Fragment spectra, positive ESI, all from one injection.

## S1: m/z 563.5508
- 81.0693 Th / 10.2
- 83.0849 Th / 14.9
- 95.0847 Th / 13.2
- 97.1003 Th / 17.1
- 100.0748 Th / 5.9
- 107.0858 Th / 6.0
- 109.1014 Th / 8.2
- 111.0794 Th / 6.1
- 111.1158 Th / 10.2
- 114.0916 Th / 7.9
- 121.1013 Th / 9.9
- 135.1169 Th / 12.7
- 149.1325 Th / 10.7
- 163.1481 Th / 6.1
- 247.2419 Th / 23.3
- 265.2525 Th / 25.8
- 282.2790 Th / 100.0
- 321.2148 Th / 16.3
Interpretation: Composition C36H71N2O2+; not identified further. Class: Fatty Acyls. Retention 7.2 min.
Annotated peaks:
  81.0693 = C6H9+
  83.0849 = C6H11+
  95.0847 = C7H11+
  97.1003 = C7H13+
  107.0858 = C8H11+
  109.1014 = C8H13+
  114.0916 = C6H12NO+
  121.1013 = C9H13+
  135.1169 = C10H15+
  149.1325 = C11H17+
  163.1481 = C12H19+
  247.2419 = C18H31+
  265.2525 = C18H33O+
  282.2790 = C18H36NO+

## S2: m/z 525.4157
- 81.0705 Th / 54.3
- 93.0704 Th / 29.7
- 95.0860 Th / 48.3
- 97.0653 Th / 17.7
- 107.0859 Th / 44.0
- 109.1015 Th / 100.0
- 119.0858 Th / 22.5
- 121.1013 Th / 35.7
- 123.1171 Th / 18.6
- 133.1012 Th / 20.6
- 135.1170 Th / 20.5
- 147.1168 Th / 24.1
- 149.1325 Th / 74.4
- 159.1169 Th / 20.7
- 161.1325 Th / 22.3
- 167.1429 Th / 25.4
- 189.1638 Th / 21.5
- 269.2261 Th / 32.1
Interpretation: Level 4: C31H56O6 | [M+H]+. Retention 7.2 min.
Annotated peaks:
  81.0705 = C6H9+
  93.0704 = C7H9+
  95.0860 = C7H11+
  97.0653 = C6H9O+
  107.0859 = C8H11+
  109.1015 = C8H13+
  119.0858 = C9H11+
  121.1013 = C9H13+
  123.1171 = C9H15+
  133.1012 = C10H13+
  135.1170 = C10H15+
  147.1168 = C11H15+
  149.1325 = C11H17+
  159.1169 = C12H15+
  161.1325 = C12H17+
  167.1429 = C11H19O+
  189.1638 = C14H21+
  269.2261 = C20H29+

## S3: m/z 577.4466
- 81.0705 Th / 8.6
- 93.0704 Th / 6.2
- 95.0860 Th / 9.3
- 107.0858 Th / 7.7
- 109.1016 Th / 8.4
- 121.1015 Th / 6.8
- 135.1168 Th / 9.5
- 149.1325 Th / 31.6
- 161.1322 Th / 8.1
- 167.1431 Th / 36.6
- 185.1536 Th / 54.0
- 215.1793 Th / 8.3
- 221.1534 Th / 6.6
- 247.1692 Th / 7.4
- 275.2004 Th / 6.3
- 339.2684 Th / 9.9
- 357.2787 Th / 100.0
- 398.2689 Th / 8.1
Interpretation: Best ion formula, uncertain: C35H61O6+. Retention 7.2 min.
Annotated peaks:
  81.0705 = C6H9+
  93.0704 = C7H9+
  95.0860 = C7H11+
  107.0858 = C8H11+
  109.1016 = C8H13+
  121.1015 = C9H13+
  135.1168 = C10H15+
  149.1325 = C11H17+
  161.1322 = C12H17+
  167.1431 = C11H19O+
  185.1536 = C11H21O2+
  215.1793 = C16H23+
  221.1534 = C14H21O2+
  247.1692 = C16H23O2+
  275.2004 = C18H27O2+
  357.2787 = C24H37O2+

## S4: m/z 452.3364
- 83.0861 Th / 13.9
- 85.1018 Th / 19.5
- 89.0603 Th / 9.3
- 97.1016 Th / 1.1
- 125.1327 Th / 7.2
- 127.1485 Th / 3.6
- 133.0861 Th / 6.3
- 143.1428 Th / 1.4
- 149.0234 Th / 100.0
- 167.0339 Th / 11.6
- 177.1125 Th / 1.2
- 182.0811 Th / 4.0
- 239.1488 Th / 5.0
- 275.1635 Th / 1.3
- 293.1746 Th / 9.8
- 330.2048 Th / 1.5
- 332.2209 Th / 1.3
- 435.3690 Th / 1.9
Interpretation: C26H46NO5+; most likely C26H42O5 as [M+NH4]+. No structure assigned. Retention 7.3 min.
Annotated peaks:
  83.0861 = C6H11+
  85.1018 = C6H13+
  125.1327 = C9H17+
  149.0234 = C8H5O3+
  167.0339 = C8H7O4+
  293.1746 = C17H25O4+

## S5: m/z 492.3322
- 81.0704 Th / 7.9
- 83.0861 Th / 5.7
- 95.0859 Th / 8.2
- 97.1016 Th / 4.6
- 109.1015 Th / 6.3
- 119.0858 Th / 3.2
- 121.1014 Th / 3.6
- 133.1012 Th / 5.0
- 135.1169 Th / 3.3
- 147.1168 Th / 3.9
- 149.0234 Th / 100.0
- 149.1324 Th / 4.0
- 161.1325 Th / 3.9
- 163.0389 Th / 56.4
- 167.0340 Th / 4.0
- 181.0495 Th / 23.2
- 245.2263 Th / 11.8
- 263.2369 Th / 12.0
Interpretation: C28H46NO6+; most likely C28H42O6 as [M+NH4]+. No structure assigned. Retention 7.4 min.
Annotated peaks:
  81.0704 = C6H9+
  83.0861 = C6H11+
  95.0859 = C7H11+
  97.1016 = C7H13+
  109.1015 = C8H13+
  133.1012 = C10H13+
  149.0234 = C8H5O3+
  163.0389 = C9H7O3+
  181.0495 = C9H9O4+
  245.2263 = C18H29+
  263.2369 = C18H31O+

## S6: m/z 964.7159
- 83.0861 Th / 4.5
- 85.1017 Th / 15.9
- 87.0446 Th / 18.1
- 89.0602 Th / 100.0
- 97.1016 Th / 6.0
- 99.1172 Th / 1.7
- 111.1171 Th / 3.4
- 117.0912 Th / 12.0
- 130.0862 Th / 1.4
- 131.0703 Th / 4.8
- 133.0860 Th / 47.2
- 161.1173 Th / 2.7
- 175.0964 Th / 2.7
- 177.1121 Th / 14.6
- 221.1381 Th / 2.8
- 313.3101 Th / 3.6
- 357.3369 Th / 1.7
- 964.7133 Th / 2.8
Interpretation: C48H102NO17+; most likely C48H98O17 as [M+NH4]+. No structure assigned. Retention 7.5 min.
Candidates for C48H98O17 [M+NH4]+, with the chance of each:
  CCCCCCCCCCCCCCCCOCCOCCOCCOCCOCCOCCOCCOCCOCCOCCOCCOCCOCCOCCOCCOCCO (0.30)
  none of these (0.70)
Annotated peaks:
  83.0861 = C6H11+
  85.1017 = C6H13+
  87.0446 = C4H7O2+
  89.0602 = C4H9O2+
  97.1016 = C7H13+
  117.0912 = C6H13O2+
  131.0703 = C6H11O3+
  133.0860 = C6H13O3+
  177.1121 = C8H17O4+
  964.7133 = C48H102NO17+ precursor

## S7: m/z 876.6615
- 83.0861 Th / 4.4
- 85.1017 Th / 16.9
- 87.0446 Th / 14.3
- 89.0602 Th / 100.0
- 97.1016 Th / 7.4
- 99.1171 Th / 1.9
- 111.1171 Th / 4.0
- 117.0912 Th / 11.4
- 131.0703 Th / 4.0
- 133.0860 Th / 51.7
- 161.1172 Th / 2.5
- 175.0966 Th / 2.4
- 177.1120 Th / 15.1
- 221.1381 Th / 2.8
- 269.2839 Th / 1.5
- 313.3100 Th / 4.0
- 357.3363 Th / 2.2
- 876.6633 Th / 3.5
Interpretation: C44H94NO15+; most likely C44H90O15 as [M+NH4]+. No structure assigned. Retention 7.6 min.
Candidates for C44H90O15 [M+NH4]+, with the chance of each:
  CCCCCCCCCCCCCCCCOCCOCCOCCOCCOCCOCCOCCOCCOCCOCCOCCOCCOCCOCCO (0.43)
  none of these (0.57)
Annotated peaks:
  83.0861 = C6H11+
  85.1017 = C6H13+
  87.0446 = C4H7O2+
  89.0602 = C4H9O2+
  97.1016 = C7H13+
  117.0912 = C6H13O2+
  133.0860 = C6H13O3+
  177.1120 = C8H17O4+
  313.3100 = C20H41O2+
  876.6633 = C44H94NO15+ precursor

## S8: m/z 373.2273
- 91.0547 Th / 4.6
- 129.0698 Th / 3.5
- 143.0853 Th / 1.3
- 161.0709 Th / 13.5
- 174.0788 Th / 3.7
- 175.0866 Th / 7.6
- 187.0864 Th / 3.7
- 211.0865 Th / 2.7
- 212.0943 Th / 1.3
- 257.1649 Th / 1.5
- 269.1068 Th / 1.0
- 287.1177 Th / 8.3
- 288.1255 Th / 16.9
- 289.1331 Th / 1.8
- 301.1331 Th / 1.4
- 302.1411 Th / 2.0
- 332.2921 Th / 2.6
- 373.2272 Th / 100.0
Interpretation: C25H29N2O+; most likely C25H28N2O as [M+H]+. No structure assigned. Retention 7.6 min.
Annotated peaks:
  91.0547 = C7H7+
  129.0698 = C10H9+
  143.0853 = C11H11+
  161.0709 = C9H9N2O+
  174.0788 = C10H10N2O+•
  175.0866 = C10H11N2O+
  187.0864 = C11H11N2O+
  211.0865 = C13H11N2O+
  257.1649 = C16H21N2O+
  287.1177 = C19H15N2O+
  288.1255 = C19H16N2O+•
  289.1331 = C19H17N2O+
  301.1331 = C20H17N2O+
  302.1411 = C20H18N2O+•
  373.2272 = C25H29N2O+ precursor

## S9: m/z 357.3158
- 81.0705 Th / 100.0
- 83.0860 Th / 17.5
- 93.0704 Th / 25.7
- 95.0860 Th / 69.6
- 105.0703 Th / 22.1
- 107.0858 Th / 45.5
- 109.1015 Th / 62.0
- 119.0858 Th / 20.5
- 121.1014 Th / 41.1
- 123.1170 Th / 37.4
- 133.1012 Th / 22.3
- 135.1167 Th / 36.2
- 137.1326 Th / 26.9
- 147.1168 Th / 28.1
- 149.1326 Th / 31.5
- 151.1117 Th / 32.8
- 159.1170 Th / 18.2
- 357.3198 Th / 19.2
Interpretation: Composition C25H41O+; not identified further. Retention 7.6 min.
Annotated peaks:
  81.0705 = C6H9+
  83.0860 = C6H11+
  93.0704 = C7H9+
  95.0860 = C7H11+
  105.0703 = C8H9+
  107.0858 = C8H11+
  109.1015 = C8H13+
  119.0858 = C9H11+
  121.1014 = C9H13+
  123.1170 = C9H15+
  133.1012 = C10H13+
  135.1167 = C10H15+
  137.1326 = C10H17+
  147.1168 = C11H15+
  149.1326 = C11H17+
  151.1117 = C10H15O+
  159.1170 = C12H15+
  357.3198 = C25H41O+ precursor

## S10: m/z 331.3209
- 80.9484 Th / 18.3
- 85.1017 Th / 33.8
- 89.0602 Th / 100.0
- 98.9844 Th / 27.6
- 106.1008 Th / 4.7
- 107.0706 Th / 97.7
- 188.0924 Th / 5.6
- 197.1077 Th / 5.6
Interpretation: C20H43O3+; most likely C20H42O3 as [M+H]+. No structure assigned. Retention 7.8 min.
Candidates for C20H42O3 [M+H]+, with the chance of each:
  2-(2-hexadecoxyethoxy)ethanol, CCCCCCCCCCCCCCCCOCCOCCO (0.46)
  1-O-hexadecyl-2-O-methyl-glycerol, CCCCCCCCCCCCCCCCOCC(CO)OC (0.06)
  none of these (0.48)
Annotated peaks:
  85.1017 = C6H13+
  107.0706 = C4H11O3+

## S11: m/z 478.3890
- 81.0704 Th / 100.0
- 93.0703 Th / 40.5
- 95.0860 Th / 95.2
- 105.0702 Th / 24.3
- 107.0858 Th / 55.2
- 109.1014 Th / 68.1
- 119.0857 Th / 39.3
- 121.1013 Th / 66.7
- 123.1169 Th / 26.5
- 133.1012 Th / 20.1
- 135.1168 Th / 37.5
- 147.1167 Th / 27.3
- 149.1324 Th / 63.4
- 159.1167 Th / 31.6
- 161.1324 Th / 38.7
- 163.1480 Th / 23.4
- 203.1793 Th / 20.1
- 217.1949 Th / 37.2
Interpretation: C29H52NO4+; most likely C29H48O4 as [M+NH4]+. No structure assigned. Retention 7.9 min.
Annotated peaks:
  81.0704 = C6H9+
  93.0703 = C7H9+
  95.0860 = C7H11+
  105.0702 = C8H9+
  107.0858 = C8H11+
  109.1014 = C8H13+
  119.0857 = C9H11+
  121.1013 = C9H13+
  123.1169 = C9H15+
  133.1012 = C10H13+
  135.1168 = C10H15+
  147.1167 = C11H15+
  149.1324 = C11H17+
  159.1167 = C12H15+
  161.1324 = C12H17+
  163.1480 = C12H19+
  203.1793 = C15H23+
  217.1949 = C16H25+

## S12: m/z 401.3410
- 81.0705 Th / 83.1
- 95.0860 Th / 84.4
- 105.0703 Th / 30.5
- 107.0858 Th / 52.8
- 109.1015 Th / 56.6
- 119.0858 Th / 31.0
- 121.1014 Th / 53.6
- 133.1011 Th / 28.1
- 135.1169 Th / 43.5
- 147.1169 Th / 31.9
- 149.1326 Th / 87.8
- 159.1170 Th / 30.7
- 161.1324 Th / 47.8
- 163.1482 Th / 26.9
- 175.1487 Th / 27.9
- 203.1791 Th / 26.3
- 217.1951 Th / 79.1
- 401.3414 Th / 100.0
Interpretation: Composition C27H45O2+; not identified further. Class: Steroids and steroid derivatives. Retention 8.0 min.
Candidates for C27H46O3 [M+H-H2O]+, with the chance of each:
  3beta-Hydroxy-5beta-cholestan-26-oic acid, CC(CCCC(C)C1CCC2C3CCC4CC(O)CCC4(C)C3CCC12C)C(=O)O (0.26)
  CC(CCCC(C)C1CCC2C3CCC4CCCC(O)C4(C)C3CCC12C)C(=O)O (0.04)
  CCC1CC2C3CCC(C(C)CC(C)C(=O)O)C3(C)CCC2C2(C)CCC(O)CC12 (0.03)
  none of these (0.67)
Annotated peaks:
  81.0705 = C6H9+
  95.0860 = C7H11+
  105.0703 = C8H9+
  107.0858 = C8H11+
  109.1015 = C8H13+
  119.0858 = C9H11+
  121.1014 = C9H13+
  133.1011 = C10H13+
  135.1169 = C10H15+
  147.1169 = C11H15+
  149.1326 = C11H17+
  159.1170 = C12H15+
  161.1324 = C12H17+
  163.1482 = C12H19+
  175.1487 = C13H19+
  203.1791 = C15H23+
  217.1951 = C16H25+
  401.3414 = C27H45O2+ precursor

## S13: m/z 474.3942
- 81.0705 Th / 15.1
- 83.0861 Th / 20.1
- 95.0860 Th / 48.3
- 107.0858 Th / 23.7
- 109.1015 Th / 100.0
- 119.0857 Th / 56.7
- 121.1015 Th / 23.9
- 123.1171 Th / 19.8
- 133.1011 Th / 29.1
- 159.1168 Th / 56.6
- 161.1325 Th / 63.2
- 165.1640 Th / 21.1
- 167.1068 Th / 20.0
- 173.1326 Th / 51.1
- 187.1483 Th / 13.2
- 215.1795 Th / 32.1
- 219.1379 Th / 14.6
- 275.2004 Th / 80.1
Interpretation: Composition C30H52NO3+; not identified further. Retention 8.0 min.
Annotated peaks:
  81.0705 = C6H9+
  83.0861 = C6H11+
  95.0860 = C7H11+
  107.0858 = C8H11+
  109.1015 = C8H13+
  119.0857 = C9H11+
  121.1015 = C9H13+
  123.1171 = C9H15+
  133.1011 = C10H13+
  159.1168 = C12H15+
  161.1325 = C12H17+
  165.1640 = C12H21+
  167.1068 = C10H15O2+
  173.1326 = C13H17+
  187.1483 = C14H19+
  215.1795 = C16H23+
  219.1379 = C14H19O2+
  275.2004 = C18H27O2+

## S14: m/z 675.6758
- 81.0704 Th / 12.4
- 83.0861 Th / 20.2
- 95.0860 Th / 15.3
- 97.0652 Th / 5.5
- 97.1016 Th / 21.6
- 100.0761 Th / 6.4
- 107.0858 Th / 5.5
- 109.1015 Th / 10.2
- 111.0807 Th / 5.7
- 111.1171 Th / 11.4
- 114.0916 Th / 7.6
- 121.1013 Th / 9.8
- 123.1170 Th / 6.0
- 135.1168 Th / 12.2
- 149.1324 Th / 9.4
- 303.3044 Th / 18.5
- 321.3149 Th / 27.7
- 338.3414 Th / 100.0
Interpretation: Composition C44H87N2O2+; not identified further. Class: Fatty Acyls. Retention 8.0 min.
Annotated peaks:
  81.0704 = C6H9+
  83.0861 = C6H11+
  95.0860 = C7H11+
  97.0652 = C6H9O+
  97.1016 = C7H13+
  100.0761 = C5H10NO+
  107.0858 = C8H11+
  109.1015 = C8H13+
  111.0807 = C7H11O+
  111.1171 = C8H15+
  114.0916 = C6H12NO+
  121.1013 = C9H13+
  123.1170 = C9H15+
  135.1168 = C10H15+
  149.1324 = C11H17+
  303.3044 = C22H39+
  321.3149 = C22H41O+
  338.3414 = C22H44NO+

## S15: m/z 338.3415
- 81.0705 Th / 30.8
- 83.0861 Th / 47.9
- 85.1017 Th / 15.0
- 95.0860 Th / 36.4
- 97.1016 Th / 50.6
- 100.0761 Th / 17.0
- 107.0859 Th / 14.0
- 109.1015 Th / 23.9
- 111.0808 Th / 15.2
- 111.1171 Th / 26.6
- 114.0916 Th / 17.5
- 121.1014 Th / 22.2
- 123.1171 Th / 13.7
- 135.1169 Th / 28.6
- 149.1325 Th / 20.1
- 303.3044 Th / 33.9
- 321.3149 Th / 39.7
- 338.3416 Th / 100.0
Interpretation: Composition C22H44NO+; not identified further. Class: Fatty Acyls. Retention 8.1 min.
Annotated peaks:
  81.0705 = C6H9+
  83.0861 = C6H11+
  85.1017 = C6H13+
  95.0860 = C7H11+
  97.1016 = C7H13+
  100.0761 = C5H10NO+
  107.0859 = C8H11+
  109.1015 = C8H13+
  111.0808 = C7H11O+
  111.1171 = C8H15+
  114.0916 = C6H12NO+
  121.1014 = C9H13+
  123.1171 = C9H15+
  135.1169 = C10H15+
  149.1325 = C11H17+
  303.3044 = C22H39+
  321.3149 = C22H41O+
  338.3416 = C22H44NO+ precursor

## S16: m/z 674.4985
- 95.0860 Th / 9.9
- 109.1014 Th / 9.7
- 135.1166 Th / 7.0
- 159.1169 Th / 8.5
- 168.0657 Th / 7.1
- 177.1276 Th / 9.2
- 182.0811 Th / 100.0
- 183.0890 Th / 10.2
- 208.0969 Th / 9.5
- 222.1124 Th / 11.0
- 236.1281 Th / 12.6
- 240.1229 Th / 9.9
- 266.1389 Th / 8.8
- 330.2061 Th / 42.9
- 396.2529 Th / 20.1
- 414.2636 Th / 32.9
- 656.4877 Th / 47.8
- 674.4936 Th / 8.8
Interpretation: C40H68NO7+; most likely C40H67NO7 as [M+H]+. No structure assigned. Retention 8.1 min.
Annotated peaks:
  95.0860 = C7H11+
  109.1014 = C8H13+
  135.1166 = C10H15+
  159.1169 = C12H15+
  168.0657 = C8H10NO3+
  177.1276 = C12H17O+
  182.0811 = C9H12NO3+
  183.0890 = C9H13NO3+•
  208.0969 = C11H14NO3+
  222.1124 = C12H16NO3+
  236.1281 = C13H18NO3+
  240.1229 = C12H18NO4+
  266.1389 = C14H20NO4+
  330.2061 = C20H28NO3+
  396.2529 = C22H36O6+•
  414.2636 = C25H36NO4+
  656.4877 = C40H66NO6+
  674.4936 = C40H68NO7+ precursor

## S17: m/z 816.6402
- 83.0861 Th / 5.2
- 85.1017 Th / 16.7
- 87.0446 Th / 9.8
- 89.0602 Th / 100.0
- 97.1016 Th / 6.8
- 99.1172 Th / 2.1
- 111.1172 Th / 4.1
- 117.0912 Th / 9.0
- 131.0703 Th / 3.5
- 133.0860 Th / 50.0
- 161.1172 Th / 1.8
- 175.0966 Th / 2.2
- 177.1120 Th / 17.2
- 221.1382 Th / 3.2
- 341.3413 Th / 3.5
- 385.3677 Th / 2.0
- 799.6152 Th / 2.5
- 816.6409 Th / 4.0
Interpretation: C42H90NO13+; most likely C42H86O13 as [M+NH4]+. No structure assigned. Class: Organooxygen compounds. Retention 8.2 min.
Candidates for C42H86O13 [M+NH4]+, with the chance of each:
  CCCCCCCCCCCCCCCCCCOCCOCCOCCOCCOCCOCCOCCOCCOCCOCCOCCOCCO (0.30)
  none of these (0.70)
Annotated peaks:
  83.0861 = C6H11+
  85.1017 = C6H13+
  87.0446 = C4H7O2+
  89.0602 = C4H9O2+
  97.1016 = C7H13+
  111.1172 = C8H15+
  117.0912 = C6H13O2+
  133.0860 = C6H13O3+
  177.1120 = C8H17O4+
  816.6409 = C42H90NO13+ precursor

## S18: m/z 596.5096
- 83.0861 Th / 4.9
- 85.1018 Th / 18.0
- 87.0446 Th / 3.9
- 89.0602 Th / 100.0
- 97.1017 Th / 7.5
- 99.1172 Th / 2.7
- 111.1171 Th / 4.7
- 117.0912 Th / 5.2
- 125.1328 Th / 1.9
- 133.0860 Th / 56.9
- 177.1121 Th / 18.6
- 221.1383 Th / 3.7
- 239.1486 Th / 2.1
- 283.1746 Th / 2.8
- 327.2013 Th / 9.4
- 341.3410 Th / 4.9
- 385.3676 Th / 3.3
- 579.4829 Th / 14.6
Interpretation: C32H70NO8+; most likely C32H66O8 as [M+NH4]+. No structure assigned. Class: Organooxygen compounds. Retention 8.3 min.
Candidates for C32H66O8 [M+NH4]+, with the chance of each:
  CCCCCCCCCCCCCCCCCCOCCOCCOCCOCCOCCOCCOCCO (0.51)
  none of these (0.49)
Annotated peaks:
  83.0861 = C6H11+
  85.1018 = C6H13+
  97.1017 = C7H13+
  111.1171 = C8H15+
  117.0912 = C6H13O2+
  327.2013 = C14H31O8+
  579.4829 = C32H67O8+

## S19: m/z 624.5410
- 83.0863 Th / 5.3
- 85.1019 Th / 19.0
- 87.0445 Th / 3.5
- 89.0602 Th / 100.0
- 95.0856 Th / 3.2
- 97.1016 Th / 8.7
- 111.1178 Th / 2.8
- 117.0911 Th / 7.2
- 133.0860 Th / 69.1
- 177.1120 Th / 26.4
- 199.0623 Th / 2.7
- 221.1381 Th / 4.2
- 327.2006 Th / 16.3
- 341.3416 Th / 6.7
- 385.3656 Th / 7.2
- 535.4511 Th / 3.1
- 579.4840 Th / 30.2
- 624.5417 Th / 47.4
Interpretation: C34H74NO8+; most likely C34H70O8 as [M+NH4]+. No structure assigned. Retention 8.3 min.
Candidates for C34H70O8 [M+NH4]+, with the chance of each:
  CCCCCCCCCCCCCCCCCCCCOCCOCCOCCOCCOCCOCCOCCO (in silico) (0.16)
  CC(C)CCCC(C)CCCC(C)CCCC(C)CCOCCOCCOCCOCCOCCOCCOCCO (0.06)
  none of these (0.78)
Annotated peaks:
  83.0863 = C6H11+
  85.1019 = C6H13+
  97.1016 = C7H13+
  117.0911 = C6H13O2+
  327.2006 = C14H31O8+
  341.3416 = C22H45O2+
  579.4840 = C32H67O8+
  624.5417 = C34H74NO8+ precursor

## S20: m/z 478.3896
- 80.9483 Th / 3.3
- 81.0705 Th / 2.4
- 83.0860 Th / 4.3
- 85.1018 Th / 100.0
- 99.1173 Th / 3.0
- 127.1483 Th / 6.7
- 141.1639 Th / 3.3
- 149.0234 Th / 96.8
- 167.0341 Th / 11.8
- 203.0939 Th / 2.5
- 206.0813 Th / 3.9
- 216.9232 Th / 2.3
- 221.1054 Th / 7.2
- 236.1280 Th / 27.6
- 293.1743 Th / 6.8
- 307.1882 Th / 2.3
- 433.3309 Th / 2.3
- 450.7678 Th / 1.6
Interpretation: Composition C29H52NO4+; not identified further. Class: Benzene and substituted derivatives. Retention 8.4 min.
Annotated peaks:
  83.0860 = C6H11+
  85.1018 = C6H13+
  127.1483 = C9H19+
  149.0234 = C8H5O3+
  167.0341 = C8H7O4+
  236.1280 = C13H18NO3+
  293.1743 = C17H25O4+

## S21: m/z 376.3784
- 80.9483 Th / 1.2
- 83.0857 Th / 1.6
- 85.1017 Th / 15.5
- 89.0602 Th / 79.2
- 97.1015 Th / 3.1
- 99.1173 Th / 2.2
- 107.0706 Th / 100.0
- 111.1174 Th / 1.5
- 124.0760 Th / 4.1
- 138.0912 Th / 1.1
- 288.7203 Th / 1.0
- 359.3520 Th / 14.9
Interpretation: C22H50NO3+; most likely C22H46O3 as [M+NH4]+. No structure assigned. Retention 8.4 min.
Candidates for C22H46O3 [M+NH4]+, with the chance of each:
  2-(2-octadecoxyethoxy)ethanol, CCCCCCCCCCCCCCCCCCOCCOCCO (0.42)
  2-[2-(16-methylheptadecoxy)ethoxy]ethanol, CC(C)CCCCCCCCCCCCCCCOCCOCCO (0.16)
  none of these (0.42)
Annotated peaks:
  85.1017 = C6H13+
  107.0706 = C4H11O3+
  359.3520 = C22H47O3+

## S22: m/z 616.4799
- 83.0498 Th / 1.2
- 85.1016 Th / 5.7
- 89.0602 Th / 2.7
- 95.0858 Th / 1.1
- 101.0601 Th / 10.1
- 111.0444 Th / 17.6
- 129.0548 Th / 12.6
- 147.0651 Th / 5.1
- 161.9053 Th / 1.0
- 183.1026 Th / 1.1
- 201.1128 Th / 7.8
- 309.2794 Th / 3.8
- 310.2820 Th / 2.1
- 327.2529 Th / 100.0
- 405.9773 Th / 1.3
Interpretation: C34H66NO8+; most likely C34H62O8 as [M+NH4]+. No structure assigned. Class: Fatty Acyls. Retention 8.5 min.
Annotated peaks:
  85.1016 = C6H13+
  101.0601 = C5H9O2+
  111.0444 = C6H7O2+
  129.0548 = C6H9O3+
  147.0651 = C6H11O4+
  201.1128 = C10H17O4+
  327.2529 = C19H35O4+

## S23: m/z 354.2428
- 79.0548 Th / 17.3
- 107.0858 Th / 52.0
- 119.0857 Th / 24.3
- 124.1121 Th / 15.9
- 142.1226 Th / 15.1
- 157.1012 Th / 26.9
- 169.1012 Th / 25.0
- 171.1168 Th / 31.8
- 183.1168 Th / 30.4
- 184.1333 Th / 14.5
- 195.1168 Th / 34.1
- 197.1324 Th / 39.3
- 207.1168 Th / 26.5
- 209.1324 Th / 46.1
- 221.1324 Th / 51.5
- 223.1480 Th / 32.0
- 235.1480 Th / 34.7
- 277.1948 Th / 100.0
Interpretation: Composition C23H32NO2+; not identified further. Retention 8.6 min.
Annotated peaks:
  79.0548 = C6H7+
  107.0858 = C8H11+
  119.0857 = C9H11+
  124.1121 = C8H14N+
  142.1226 = C8H16NO+
  157.1012 = C12H13+
  169.1012 = C13H13+
  171.1168 = C13H15+
  183.1168 = C14H15+
  184.1333 = C10H18NO2+
  195.1168 = C15H15+
  197.1324 = C15H17+
  207.1168 = C16H15+
  209.1324 = C16H17+
  221.1324 = C17H17+
  223.1480 = C17H19+
  235.1480 = C18H19+
  277.1948 = C21H25+

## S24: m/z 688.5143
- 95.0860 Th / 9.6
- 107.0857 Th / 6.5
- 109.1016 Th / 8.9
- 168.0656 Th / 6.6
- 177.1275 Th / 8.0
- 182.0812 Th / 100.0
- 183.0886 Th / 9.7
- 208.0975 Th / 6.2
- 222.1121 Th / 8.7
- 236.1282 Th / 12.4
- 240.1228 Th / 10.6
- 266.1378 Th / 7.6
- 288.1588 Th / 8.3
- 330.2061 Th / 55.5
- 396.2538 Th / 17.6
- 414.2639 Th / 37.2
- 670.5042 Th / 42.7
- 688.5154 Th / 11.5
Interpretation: C41H70NO7+; most likely C41H69NO7 as [M+H]+. No structure assigned. Retention 8.7 min.
Annotated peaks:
  95.0860 = C7H11+
  107.0857 = C8H11+
  109.1016 = C8H13+
  168.0656 = C8H10NO3+
  177.1275 = C12H17O+
  182.0812 = C9H12NO3+
  208.0975 = C11H14NO3+
  222.1121 = C12H16NO3+
  236.1282 = C13H18NO3+
  240.1228 = C12H18NO4+
  266.1378 = C14H20NO4+
  288.1588 = C17H22NO3+
  330.2061 = C20H28NO3+
  396.2538 = C22H36O6+•
  414.2639 = C25H36NO4+
  670.5042 = C41H68NO6+
  688.5154 = C41H70NO7+ precursor

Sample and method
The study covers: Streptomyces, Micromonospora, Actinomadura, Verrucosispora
MS platform: Q Exactive
Time: 7 days
Method: Q Exactive, C18, positive mode
Strain: PTE-034
Extract: ethyl acetate
Medium: medium A1
Material: bacterial culture crude extract
Project: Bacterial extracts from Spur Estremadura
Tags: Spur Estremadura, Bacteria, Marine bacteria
